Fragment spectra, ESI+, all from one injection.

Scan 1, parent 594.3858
[100.1121, 30] (C6H14N+)
[114.0550, 56] (C5H8NO2+)
[157.0971, 32] (C7H13N2O2+)
[194.1176, 100] (C11H16NO2+)
[212.1281, 21] (C11H18NO3+)
[439.2911, 31] (C22H39N4O5+)
[453.3069, 49] (C23H41N4O5+)
[467.2858, 20] (C23H39N4O6+)
[481.3016, 49] (C24H41N4O6+)
[594.3857, 64] (C30H52N5O7+ (precursor))
Interpretation: Composition C30H52N5O7+; not identified further. Likely class: Peptidomimetics. Retention time: 5.6 min.

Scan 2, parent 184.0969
[81.0699, 6] (C6H9+)
[105.0335, 34] (C7H5O+)
[106.0368, 5]
[121.1012, 5]
[125.0597, 31] (C7H9O2+)
[139.0754, 41] (C8H11O2+)
[157.0861, 6] (C8H13O3+)
[166.0859, 10] (C9H12NO2+)
[167.0703, 24] (C9H11O3+)
[184.0966, 100] (C9H14NO3+ (precursor))
Interpretation: C9H14NO3+; most likely C9H13NO3 as [M+H]+. No structure assigned. Retention time: 5.6 min.
Structure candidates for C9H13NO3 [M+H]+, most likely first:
- 3-Aipta, CC(=O)C1=C(O)C(C(C)C)NC1=O (0.19)
- something else (0.81)

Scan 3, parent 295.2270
[67.0544, 47] (C5H7+)
[71.0856, 58] (C5H11+)
[81.0699, 55] (C6H9+)
[93.0699, 37] (C7H9+)
[95.0855, 40] (C7H11+)
[99.0805, 64] (C6H11O+)
[107.0855, 35] (C8H11+)
[151.1117, 58] (C10H15O+)
[277.2162, 100] (C18H29O2+)
[295.2267, 39] (C18H31O3+ (precursor))
Interpretation: Composition C18H31O3+; not identified further. Retention time: 5.7 min.

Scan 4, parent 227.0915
[100.1121, 4]
[165.0548, 4]
[167.0703, 100] (C9H11O3+)
[168.0736, 5]
[183.0652, 15] (C9H11O4+)
[199.1118, 3]
[227.0906, 50] (C11H15O5+ (precursor))
Interpretation: C11H15O5+; most likely C11H14O5 as [M+H]+. No structure assigned. Retention time: 5.6 min.

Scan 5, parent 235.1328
[147.1168, 19] (C11H15+)
[157.1012, 29] (C12H13+)
[159.1168, 40] (C12H15+)
[175.1117, 35] (C12H15O+)
[185.0961, 23] (C13H13O+)
[189.1274, 30] (C13H17O+)
[191.1431, 19] (C13H19O+)
[203.1066, 30] (C13H15O2+)
[217.0860, 25]
[235.1326, 100] (C14H19O3+ (precursor))
Interpretation: Composition C14H19O3+; not identified further. Likely class: Pyrans. Retention time: 5.6 min.

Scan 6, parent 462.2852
[86.0965, 23] (C5H12N+)
[100.1121, 43] (C6H14N+)
[101.1155, 15]
[119.0856, 100] (C9H11+)
[120.0890, 46]
[135.0806, 26] (C9H11O+)
[170.1177, 26] (C9H16NO2+)
[214.1075, 57] (C10H16NO4+)
[306.1696, 22] (C17H24NO4+)
[462.2848, 15] (C26H40NO6+ (precursor))
Interpretation: Composition C26H40NO6+; not identified further. Retention time: 5.7 min.

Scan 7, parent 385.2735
[81.0699, 94] (C6H9+)
[93.0699, 72] (C7H9+)
[95.0856, 98] (C7H11+)
[107.0856, 100] (C8H11+)
[109.1012, 67] (C8H13+)
[119.0856, 51] (C9H11+)
[121.1012, 76] (C9H13+)
[135.1169, 61] (C10H15+)
[149.1325, 57] (C11H17+)
[385.2736, 75] (C25H37O3+ (precursor))
Interpretation: Composition C25H37O3+; not identified further. Likely class: Prenol lipids. Retention time: 5.6 min.

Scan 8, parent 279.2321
[67.0544, 62] (C5H7+)
[70.0652, 99]
[81.0699, 100] (C6H9+)
[95.0856, 97] (C7H11+)
[107.0856, 19] (C8H11+)
[109.1012, 45] (C8H13+)
[121.1012, 19] (C9H13+)
[123.1168, 28] (C9H15+)
[137.1326, 20] (C10H17+)
[279.2315, 70] (C18H31O2+ (precursor))
Interpretation: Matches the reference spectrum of FA 18:3: C18H30O2, ion [M+H]+. Double-bond position and branching are not determined. Retention time: 5.7 min.

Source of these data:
Species: Alternaria
MS platform: Q Exactive
Preparation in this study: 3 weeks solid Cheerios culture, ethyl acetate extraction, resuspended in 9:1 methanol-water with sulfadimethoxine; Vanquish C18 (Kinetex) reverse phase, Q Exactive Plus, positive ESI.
Material: fungal culture extract
Time: 3 weeks
Extract: ethyl acetate
Method: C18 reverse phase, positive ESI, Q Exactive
Project: Chemical and Genetic Fungal Diversity
Keywords: LCMS, ALTERNARIA
Repository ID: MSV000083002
